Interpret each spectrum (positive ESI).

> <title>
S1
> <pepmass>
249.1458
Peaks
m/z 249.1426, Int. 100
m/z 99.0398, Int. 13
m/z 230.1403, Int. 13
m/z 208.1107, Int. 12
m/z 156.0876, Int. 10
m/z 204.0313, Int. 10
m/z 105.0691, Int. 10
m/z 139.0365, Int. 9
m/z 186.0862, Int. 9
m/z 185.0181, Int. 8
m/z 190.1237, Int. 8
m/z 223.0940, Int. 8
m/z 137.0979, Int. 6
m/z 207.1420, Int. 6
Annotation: No annotation. RT 3.5 min.

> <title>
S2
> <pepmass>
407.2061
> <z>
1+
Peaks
m/z 327.2483, Int. 100 "C17H36NaO4+"
m/z 328.2525, Int. 21
m/z 407.2079, Int. 19 "C17H36NaO7S+ (precursor)"
Annotation: C17H36NaO7S+; most likely C17H36O7S as [M+Na]+. No structure assigned. Class: Organic sulfuric acids and derivatives. RT 5.4 min.
Possible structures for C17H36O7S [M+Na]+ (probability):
2-[2-(2-undecoxyethoxy)ethoxy]ethyl hydrogen sulfate, CCCCCCCCCCCOCCOCCOCCOS(=O)(=O)O 0.46
something else 0.54

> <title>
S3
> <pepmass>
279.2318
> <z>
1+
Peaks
m/z 279.2308, Int. 100 "C18H31O2+ (precursor)"
m/z 95.0847, Int. 18 "C7H11+"
m/z 123.1163, Int. 10 "C9H15+"
m/z 109.1007, Int. 9 "C8H13+"
m/z 209.1531, Int. 7 "C13H21O2+"
m/z 81.0700, Int. 6 "C6H9+"
m/z 137.1323, Int. 6 "C10H17+"
m/z 191.1408, Int. 6
m/z 223.1676, Int. 6 "C14H23O2+"
m/z 261.2209, Int. 5 "C18H29O+"
m/z 177.1272, Int. 3 "C12H17O+"
m/z 243.2094, Int. 3 "C18H27+"
m/z 151.1487, Int. 3 "C11H19+"
m/z 163.1469, Int. 3 "C12H19+"
Annotation: Composition C18H31O2+; not identified further. Class: Fatty Acyls. RT 5.9 min.

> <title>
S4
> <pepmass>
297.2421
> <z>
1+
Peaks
m/z 279.2318, Int. 100 "C18H31O2+"
m/z 297.2442, Int. 40 "C18H33O3+ (precursor)"
m/z 280.2405, Int. 38
m/z 261.2219, Int. 17 "C18H29O+"
m/z 95.0874, Int. 14
m/z 295.2249, Int. 12
m/z 278.2173, Int. 12
m/z 123.1163, Int. 11 "C9H15+"
m/z 281.2556, Int. 11
m/z 173.1340, Int. 9
m/z 137.1335, Int. 9 "C10H17+"
m/z 167.1398, Int. 8
m/z 147.1217, Int. 8
m/z 176.1246, Int. 7
Annotation: Composition C18H33O3+; not identified further. RT 6.3 min.

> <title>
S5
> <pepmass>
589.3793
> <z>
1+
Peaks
m/z 277.1824, Int. 100 "C14H29O3S+"
m/z 207.1035, Int. 56 "C9H19O3S+"
m/z 221.1199, Int. 53 "C10H21O3S+"
m/z 179.0708, Int. 34 "C10H11O3+"
m/z 193.0866, Int. 32 "C11H13O3+"
m/z 235.1344, Int. 21
m/z 85.1013, Int. 20 "C6H13+"
m/z 295.1939, Int. 20 "C14H31O4S+"
m/z 125.1326, Int. 17 "C9H17+"
m/z 111.1170, Int. 16 "C8H15+"
m/z 278.1854, Int. 15
m/z 165.0570, Int. 15 "C6H13O3S+"
m/z 97.1013, Int. 15 "C7H13+"
m/z 113.1316, Int. 10 "C8H17+"
Annotation: Composition C28H61O8S2+; not identified further. RT 4.7 min.

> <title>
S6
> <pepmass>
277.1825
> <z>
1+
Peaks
m/z 97.1012, Int. 100 "C7H13+"
m/z 111.1160, Int. 87 "C8H15+"
m/z 179.0750, Int. 64
m/z 125.1313, Int. 63 "C9H17+"
m/z 83.0865, Int. 48 "C6H11+"
m/z 85.1015, Int. 33 "C6H13+"
m/z 139.1497, Int. 26
m/z 151.0427, Int. 25 "C5H11O3S+"
m/z 193.0880, Int. 25 "C8H17O3S+"
m/z 165.0587, Int. 24 "C6H13O3S+"
m/z 277.1805, Int. 18 "C14H29O3S+ (precursor)"
m/z 99.1139, Int. 16
m/z 81.0710, Int. 16 "C6H9+"
m/z 183.0682, Int. 16
Annotation: Composition C14H29O3S+; not identified further. RT 4.6 min.

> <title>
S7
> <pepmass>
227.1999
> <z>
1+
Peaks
m/z 191.1789, Int. 100 "C14H23+"
m/z 209.1880, Int. 69 "C14H25O+"
m/z 192.1829, Int. 57
m/z 227.1978, Int. 39 "C14H27O2+ (precursor)"
m/z 129.0900, Int. 25 "C7H13O2+"
m/z 137.1365, Int. 18
m/z 97.0997, Int. 18 "C7H13+"
m/z 210.2022, Int. 17
m/z 157.1212, Int. 17 "C9H17O2+"
m/z 121.0996, Int. 15 "C9H13+"
m/z 127.1116, Int. 15 "C8H15O+"
m/z 129.1247, Int. 14
m/z 150.1006, Int. 14
m/z 99.0777, Int. 13
Annotation: C14H27O2+; most likely C14H26O2 as [M+H]+. No structure assigned. Class: Lactones. RT 6.5 min.
Possible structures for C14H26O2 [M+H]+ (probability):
delta-Tetradecalactone, CCCCCCCCCC1CCCC(=O)O1 0.38
gamma-Tetradecalactone, CCCCCCCCCCC1CCC(=O)O1 0.10
something else 0.52

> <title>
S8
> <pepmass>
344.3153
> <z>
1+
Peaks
m/z 240.2323, Int. 100 "C15H30NO+"
m/z 327.2536, Int. 21
m/z 125.1325, Int. 13 "C9H17+"
m/z 163.0742, Int. 13
m/z 159.0764, Int. 12
m/z 159.1068, Int. 12
m/z 266.1716, Int. 10
m/z 153.1624, Int. 10 "C11H21+"
m/z 306.2799, Int. 10
m/z 344.3138, Int. 9 "C20H42NO3+ (precursor)"
m/z 280.1970, Int. 8
m/z 85.0996, Int. 7
m/z 173.1199, Int. 7
m/z 241.2317, Int. 7
Annotation: Composition C20H42NO3+; not identified further. RT 5.6 min.
Possible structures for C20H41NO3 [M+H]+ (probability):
CC(C)NC(=O)C(C)(C)CC(C)(C)CC(C)(C)OCCC(C)(C)O 0.10
something else 0.90

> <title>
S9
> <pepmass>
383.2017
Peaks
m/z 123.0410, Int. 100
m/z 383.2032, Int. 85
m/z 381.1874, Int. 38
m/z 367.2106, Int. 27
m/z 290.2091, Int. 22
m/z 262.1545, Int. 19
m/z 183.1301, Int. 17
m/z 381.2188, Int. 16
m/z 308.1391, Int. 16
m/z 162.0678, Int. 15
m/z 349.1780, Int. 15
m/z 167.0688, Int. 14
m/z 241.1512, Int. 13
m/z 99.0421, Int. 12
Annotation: Unknown. RT 3.6 min.

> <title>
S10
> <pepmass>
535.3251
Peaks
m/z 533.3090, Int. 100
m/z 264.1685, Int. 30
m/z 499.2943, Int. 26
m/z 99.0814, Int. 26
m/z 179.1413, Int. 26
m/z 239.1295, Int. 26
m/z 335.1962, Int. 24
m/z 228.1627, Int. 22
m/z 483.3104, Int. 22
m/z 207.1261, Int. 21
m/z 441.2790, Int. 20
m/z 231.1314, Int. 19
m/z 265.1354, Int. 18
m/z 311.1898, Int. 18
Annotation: Not annotated. RT 4.3 min.

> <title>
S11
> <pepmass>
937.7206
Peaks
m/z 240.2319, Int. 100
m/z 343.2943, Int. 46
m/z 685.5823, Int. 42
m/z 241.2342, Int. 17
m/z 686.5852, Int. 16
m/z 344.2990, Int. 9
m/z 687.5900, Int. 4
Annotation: No annotation. RT 4.7 min.

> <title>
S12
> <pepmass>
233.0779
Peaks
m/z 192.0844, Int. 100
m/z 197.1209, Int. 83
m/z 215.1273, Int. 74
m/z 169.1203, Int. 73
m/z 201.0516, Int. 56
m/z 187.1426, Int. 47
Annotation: No annotation. RT 3.7 min.

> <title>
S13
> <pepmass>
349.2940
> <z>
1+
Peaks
m/z 349.2937, Int. 100 "C19H41O5+ (precursor)"
m/z 195.1213, Int. 56 "C8H19O5+"
m/z 89.0591, Int. 18
m/z 133.0852, Int. 13
m/z 177.1114, Int. 9
m/z 196.1228, Int. 7
m/z 243.2274, Int. 7
m/z 107.0695, Int. 6 "C4H11O3+"
m/z 151.0958, Int. 4 "C6H15O4+"
m/z 155.1796, Int. 3 "C11H23+"
m/z 99.1173, Int. 3 "C7H15+"
m/z 85.1015, Int. 3 "C6H13+"
m/z 287.2611, Int. 2
m/z 199.2050, Int. 2
Annotation: C19H41O5+; most likely C19H40O5 as [M+H]+. No structure assigned. Class: Organooxygen compounds. RT 5.5 min.
Possible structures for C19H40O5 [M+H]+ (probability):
2-[2-[2-(2-undecoxyethoxy)ethoxy]ethoxy]ethanol, CCCCCCCCCCCOCCOCCOCCOCCO 0.07
2-[2-[2-(2-undecan-2-yloxyethoxy)ethoxy]ethoxy]ethanol, CCCCCCCCCC(C)OCCOCCOCCOCCO 0.06
something else 0.87

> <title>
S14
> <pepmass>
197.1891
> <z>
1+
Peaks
m/z 109.1006, Int. 100 "C8H13+"
m/z 95.0842, Int. 99 "C7H11+"
m/z 179.1811, Int. 95
m/z 97.1014, Int. 80 "C7H13+"
m/z 123.1164, Int. 69 "C9H15+"
m/z 83.0894, Int. 43
m/z 197.1902, Int. 39 "C13H25O+ (precursor)"
m/z 81.0703, Int. 32 "C6H9+"
m/z 96.0881, Int. 24
m/z 124.1170, Int. 17
Annotation: Composition C13H25O+; not identified further. RT 6.5 min.

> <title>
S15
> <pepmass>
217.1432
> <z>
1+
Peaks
m/z 203.1272, Int. 100 "C10H19O4+"
m/z 125.0964, Int. 22 "C8H13O+"
m/z 217.1424, Int. 17
m/z 204.1288, Int. 12
m/z 189.1117, Int. 12 "C9H17O4+"
m/z 97.1010, Int. 5 "C7H13+"
m/z 185.1198, Int. 4
m/z 117.0692, Int. 3
m/z 153.0889, Int. 3
m/z 167.1057, Int. 3
Annotation: C11H21O4+; most likely C11H20O4 as [M+H]+. No structure assigned. RT 4.9 min.
Possible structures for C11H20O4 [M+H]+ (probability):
Dimethyl azelate, COC(=O)CCCCCCCC(=O)OC 0.41
Undecanedioic acid, O=C(O)CCCCCCCCCC(=O)O 0.06
10-Methoxy-10-oxodecanoic acid, COC(=O)CCCCCCCCC(=O)O 0.04
something else 0.49

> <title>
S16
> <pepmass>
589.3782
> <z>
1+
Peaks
m/z 277.1801, Int. 100 "C17H25O3+"
m/z 207.1027, Int. 46 "C12H15O3+"
m/z 193.0862, Int. 32 "C11H13O3+"
m/z 221.1153, Int. 26 "C13H17O3+"
m/z 179.0717, Int. 24
m/z 97.0997, Int. 20
m/z 278.1854, Int. 18
m/z 165.0587, Int. 17 "C6H13O3S+"
m/z 125.1301, Int. 17
m/z 111.1132, Int. 14
m/z 235.1318, Int. 13 "C14H19O3+"
m/z 295.1924, Int. 11
m/z 113.1306, Int. 7
m/z 85.1024, Int. 7 "C6H13+"
Annotation: Composition C28H61O8S2+; not identified further. RT 4.8 min.

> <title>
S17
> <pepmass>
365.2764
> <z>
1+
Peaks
m/z 365.2764, Int. 100 "C19H38N2NaO3+ (precursor)"
m/z 307.2723, Int. 16
m/z 126.0533, Int. 10 "C4H9NNaO2+"
m/z 262.2162, Int. 9 "C17H28NO+"
m/z 308.2719, Int. 6
m/z 237.1588, Int. 5 "C11H22N2NaO2+"
m/z 123.1182, Int. 5
m/z 273.1071, Int. 4
m/z 260.2068, Int. 4
m/z 300.1353, Int. 4
m/z 94.0745, Int. 4
m/z 349.2434, Int. 3 "C18H34N2NaO3+"
m/z 363.2108, Int. 3
m/z 199.1034, Int. 3 "C7H16N2NaO3+"
Annotation: [M+Na]+ of C19H38N2O3: Lauramidopropyl betaine, CCCCCCCCCCCC(=O)NCCC[N+](C)(C)CC(=O)[O-], or an isomer much like it. Class: Carboxylic acids and derivatives. RT 4.7 min.
Possible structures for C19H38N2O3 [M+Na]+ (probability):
Lauramidopropyl betaine, CCCCCCCCCCCC(=O)NCCC[N+](C)(C)CC(=O)[O-] 0.91
something else 0.09

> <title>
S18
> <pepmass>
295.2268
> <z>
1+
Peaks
m/z 177.1635, Int. 100 "C13H21+"
m/z 277.2174, Int. 48 "C18H29O2+"
m/z 295.2259, Int. 19 "C18H31O3+ (precursor)"
m/z 107.0834, Int. 15
m/z 195.2086, Int. 12
m/z 95.0888, Int. 11
m/z 202.1661, Int. 10
m/z 279.1982, Int. 10
m/z 173.1174, Int. 10 "C9H17O3+"
m/z 195.1724, Int. 10 "C13H23O+"
m/z 178.1647, Int. 9
m/z 81.0714, Int. 9
m/z 125.0997, Int. 9
m/z 179.1438, Int. 9 "C12H19O+"
Annotation: Composition C18H31O3+; not identified further. RT 4.8 min.

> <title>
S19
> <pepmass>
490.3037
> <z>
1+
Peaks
m/z 393.3181, Int. 100 "C21H45O6+"
m/z 410.3452, Int. 66
m/z 394.3253, Int. 23
m/z 411.3507, Int. 16
m/z 239.1469, Int. 12
m/z 133.0848, Int. 5 "C6H13O3+"
m/z 395.3324, Int. 3
Annotation: C21H48NO9S+; most likely C21H44O9S as [M+NH4]+. No structure assigned. Class: Organic sulfuric acids and derivatives. RT 5.6 min.
Possible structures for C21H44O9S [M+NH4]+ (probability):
CCCCCCCCCCCOCCOCCOCCOCCOCCOS(=O)(=O)O (in silico) 0.17
something else 0.83

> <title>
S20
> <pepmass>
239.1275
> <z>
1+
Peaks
m/z 163.0752, Int. 100 "C10H11O2+"
m/z 105.0333, Int. 18 "C7H5O+"
m/z 164.0791, Int. 14
m/z 117.0904, Int. 10 "C6H13O2+"
m/z 239.1264, Int. 8 "C13H19O4+ (precursor)"
Annotation: C13H19O4+; most likely C13H18O4 as [M+H]+. No structure assigned. Class: Benzene and substituted derivatives. RT 4.1 min.
Possible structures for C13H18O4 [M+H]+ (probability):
1-(2-hydroxypropoxy)propan-2-yl benzoate, CC(O)COCC(C)OC(=O)c1ccccc1 0.30
3-(3-hydroxypropoxy)propyl benzoate, O=C(OCCCOCCCO)c1ccccc1 0.12
2-(2-hydroxypropoxy)propyl benzoate, CC(O)COC(C)COC(=O)c1ccccc1 0.06
1-(1-hydroxypropan-2-yloxy)propan-2-yl benzoate, CC(CO)OCC(C)OC(=O)c1ccccc1 0.06
2-(1-hydroxypropan-2-yloxy)propyl benzoate, CC(CO)OC(C)COC(=O)c1ccccc1 0.03
something else 0.43

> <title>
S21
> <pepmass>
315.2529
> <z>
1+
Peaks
m/z 223.2043, Int. 100 "C15H27O+"
m/z 205.1967, Int. 56
m/z 315.2524, Int. 39 "C18H35O4+ (precursor)"
m/z 297.2420, Int. 34 "C18H33O3+"
m/z 241.2147, Int. 29 "C15H29O2+"
m/z 224.2119, Int. 24
m/z 149.0611, Int. 24
m/z 109.0988, Int. 16
m/z 95.0845, Int. 12 "C7H11+"
m/z 298.2415, Int. 11
m/z 121.1024, Int. 10
m/z 206.1973, Int. 9
m/z 101.0963, Int. 7 "C6H13O+"
m/z 107.0835, Int. 6
Annotation: C18H35O4+; most likely C18H34O4 as [M+H]+. No structure assigned. Class: Glycerolipids. RT 6.4 min.

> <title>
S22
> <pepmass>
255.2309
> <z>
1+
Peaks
m/z 97.1006, Int. 100 "C7H13+"
m/z 179.1796, Int. 80 "C13H23+"
m/z 215.2014, Int. 78 "C13H27O2+"
m/z 233.2102, Int. 67
m/z 197.1876, Int. 46
m/z 255.2295, Int. 38 "C16H31O2+ (precursor)"
m/z 205.1947, Int. 36 "C15H25+"
m/z 125.1366, Int. 29
m/z 209.1966, Int. 24
m/z 219.2082, Int. 21
m/z 216.2058, Int. 21
m/z 139.1096, Int. 19
m/z 213.1826, Int. 19
m/z 123.0765, Int. 18
Annotation: Composition C16H31O2+; not identified further. RT 6.5 min.

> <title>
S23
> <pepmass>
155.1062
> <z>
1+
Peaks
m/z 155.1054, Int. 100 "C9H15O2+ (precursor)"
m/z 95.0858, Int. 37 "C7H11+"
m/z 109.1008, Int. 28 "C8H13+"
m/z 137.0959, Int. 25 "C9H13O+"
m/z 127.1124, Int. 15 "C8H15O+"
m/z 119.0849, Int. 12 "C9H11+"
m/z 113.0588, Int. 7 "C6H9O2+"
m/z 139.1159, Int. 7
m/z 99.0854, Int. 6
m/z 101.0630, Int. 6
m/z 113.0992, Int. 6
m/z 113.0431, Int. 6
m/z 85.0274, Int. 6 "C4H5O2+"
m/z 96.0875, Int. 5
Annotation: Composition C9H15O2+; not identified further. Class: Lactones. RT 3.6 min.

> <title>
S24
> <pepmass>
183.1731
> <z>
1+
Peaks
m/z 85.1011, Int. 100 "C6H13+"
m/z 95.0845, Int. 93 "C7H11+"
m/z 109.0998, Int. 92 "C8H13+"
m/z 165.1633, Int. 44 "C12H21+"
m/z 97.1011, Int. 34 "C7H13+"
m/z 81.0696, Int. 31 "C6H9+"
m/z 93.0736, Int. 28
m/z 147.1145, Int. 21
m/z 138.0923, Int. 19
m/z 166.0832, Int. 10
m/z 96.1221, Int. 7
m/z 97.0644, Int. 7 "C6H9O+"
Annotation: Composition C12H23O+; not identified further. RT 6.3 min.

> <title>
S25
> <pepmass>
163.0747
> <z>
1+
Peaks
m/z 163.0753, Int. 100 "C10H11O2+ (precursor)"
m/z 105.0325, Int. 48 "C7H5O+"
m/z 104.0571, Int. 6
m/z 135.0385, Int. 6
m/z 100.0294, Int. 5
Annotation: Composition C10H11O2+; not identified further. Possibly formed in the source. RT 4.1 min.

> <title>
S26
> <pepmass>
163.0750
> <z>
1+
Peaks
m/z 163.0745, Int. 100 "C10H11O2+ (precursor)"
m/z 105.0325, Int. 40 "C7H5O+"
m/z 147.0394, Int. 3
m/z 136.0495, Int. 2
m/z 103.0565, Int. 2
Annotation: Composition C10H11O2+; not identified further. Possibly formed in the source. RT 4.0 min.

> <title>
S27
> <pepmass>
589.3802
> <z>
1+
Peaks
m/z 277.1825, Int. 100 "C14H29O3S+"
m/z 207.1059, Int. 51 "C9H19O3S+"
m/z 278.1884, Int. 43
m/z 221.1178, Int. 38 "C13H17O3+"
m/z 193.0897, Int. 31 "C8H17O3S+"
m/z 295.1331, Int. 21
m/z 235.1314, Int. 18 "C14H19O3+"
m/z 225.1139, Int. 15 "C9H21O4S+"
m/z 125.1324, Int. 14 "C9H17+"
m/z 97.1000, Int. 13 "C7H13+"
m/z 165.0554, Int. 11 "C9H9O3+"
m/z 279.1785, Int. 10
m/z 195.2054, Int. 10
m/z 194.0920, Int. 10
Annotation: Composition C28H61O8S2+; not identified further. RT 4.6 min.

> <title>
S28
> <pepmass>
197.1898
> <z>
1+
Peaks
m/z 95.0856, Int. 100 "C7H11+"
m/z 109.1021, Int. 67 "C8H13+"
m/z 197.1896, Int. 50 "C13H25O+ (precursor)"
m/z 110.1047, Int. 23
m/z 99.0852, Int. 18
m/z 179.1832, Int. 17
m/z 123.1114, Int. 17
m/z 97.1035, Int. 16
m/z 83.0861, Int. 14 "C6H11+"
m/z 85.0645, Int. 13 "C5H9O+"
m/z 129.1262, Int. 10 "C8H17O+"
m/z 180.1789, Int. 10
Annotation: Composition C13H25O+; not identified further. RT 6.5 min.

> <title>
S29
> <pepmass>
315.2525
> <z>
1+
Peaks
m/z 223.2058, Int. 100 "C15H27O+"
m/z 297.2410, Int. 60 "C18H33O3+"
m/z 205.1946, Int. 56 "C15H25+"
m/z 241.2152, Int. 31 "C15H29O2+"
m/z 315.2513, Int. 25 "C18H35O4+ (precursor)"
m/z 224.2067, Int. 23
m/z 149.0587, Int. 16
m/z 109.1017, Int. 14 "C8H13+"
m/z 121.1005, Int. 13 "C9H13+"
m/z 135.1168, Int. 12 "C10H15+"
m/z 123.1142, Int. 12
m/z 149.1306, Int. 11
m/z 206.1969, Int. 11
m/z 298.2440, Int. 10
Annotation: C18H35O4+; most likely C18H34O4 as [M+H]+. No structure assigned. Class: Glycerolipids. RT 6.4 min.

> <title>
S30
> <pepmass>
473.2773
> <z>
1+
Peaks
m/z 393.3213, Int. 100 "C21H45O6+"
m/z 394.3242, Int. 24
m/z 239.1488, Int. 10 "C10H23O6+"
m/z 133.0868, Int. 7 "C6H13O3+"
m/z 177.1108, Int. 4 "C8H17O4+"
m/z 89.0601, Int. 3
Annotation: C21H45O9S+; most likely C21H44O9S as [M+H]+. No structure assigned. Class: Organic sulfuric acids and derivatives. RT 5.6 min.
Possible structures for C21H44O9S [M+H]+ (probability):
CCCCCCCCCCCOCCOCCOCCOCCOCCOS(=O)(=O)O (in silico) 0.20
something else 0.80

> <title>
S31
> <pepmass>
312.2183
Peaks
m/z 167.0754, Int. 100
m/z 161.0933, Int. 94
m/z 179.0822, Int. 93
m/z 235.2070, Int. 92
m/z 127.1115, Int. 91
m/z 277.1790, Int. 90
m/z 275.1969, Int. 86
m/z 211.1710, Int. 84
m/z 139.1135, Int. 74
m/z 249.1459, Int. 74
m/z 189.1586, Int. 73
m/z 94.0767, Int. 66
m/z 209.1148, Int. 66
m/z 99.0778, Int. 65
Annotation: Not annotated. RT 4.7 min.

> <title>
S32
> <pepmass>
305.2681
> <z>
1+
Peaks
m/z 151.0952, Int. 100 "C6H15O4+"
m/z 305.2690, Int. 63 "C17H37O4+ (precursor)"
m/z 89.0601, Int. 28
m/z 133.0856, Int. 15
m/z 85.1004, Int. 9 "C6H13+"
m/z 285.2384, Int. 9
m/z 203.1448, Int. 8
m/z 287.2083, Int. 7
m/z 109.1034, Int. 7
m/z 95.0886, Int. 6
m/z 108.0752, Int. 6
m/z 155.1745, Int. 6
m/z 286.2452, Int. 6
m/z 134.0855, Int. 6
Annotation: C17H37O4+; most likely C17H36O4 as [M+H]+. No structure assigned. Class: Organooxygen compounds. RT 6.3 min.
Possible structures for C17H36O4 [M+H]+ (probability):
2-[2-(2-undecoxyethoxy)ethoxy]ethanol, CCCCCCCCCCCOCCOCCOCCO 0.29
2-[2-[2-(2-methyldecoxy)ethoxy]ethoxy]ethanol, CCCCCCCCC(C)COCCOCCOCCO 0.05
2-[2-[2-(3-methyldecoxy)ethoxy]ethoxy]ethanol, CCCCCCCC(C)CCOCCOCCOCCO 0.05
2-[2-(2-undecan-5-yloxyethoxy)ethoxy]ethanol, CCCCCCC(CCCC)OCCOCCOCCO 0.03
something else 0.58

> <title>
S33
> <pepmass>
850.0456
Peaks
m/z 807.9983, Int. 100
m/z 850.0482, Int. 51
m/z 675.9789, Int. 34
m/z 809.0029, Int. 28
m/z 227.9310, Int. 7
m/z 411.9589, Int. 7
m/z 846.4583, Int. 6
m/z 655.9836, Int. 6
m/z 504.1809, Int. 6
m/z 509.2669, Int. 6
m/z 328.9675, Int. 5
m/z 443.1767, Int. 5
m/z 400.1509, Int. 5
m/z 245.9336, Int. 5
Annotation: Unassigned. RT 3.4 min.

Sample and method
Source: Homo sapiens
Acquired on: maXis
Study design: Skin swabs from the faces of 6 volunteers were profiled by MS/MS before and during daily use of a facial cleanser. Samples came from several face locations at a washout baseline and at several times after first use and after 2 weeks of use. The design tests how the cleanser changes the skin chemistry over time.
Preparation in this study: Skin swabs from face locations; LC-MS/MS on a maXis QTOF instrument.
Material: facial skin swab
Treatment: Colgate facial cleanser
Time: day 1, 24 hours after first use
Data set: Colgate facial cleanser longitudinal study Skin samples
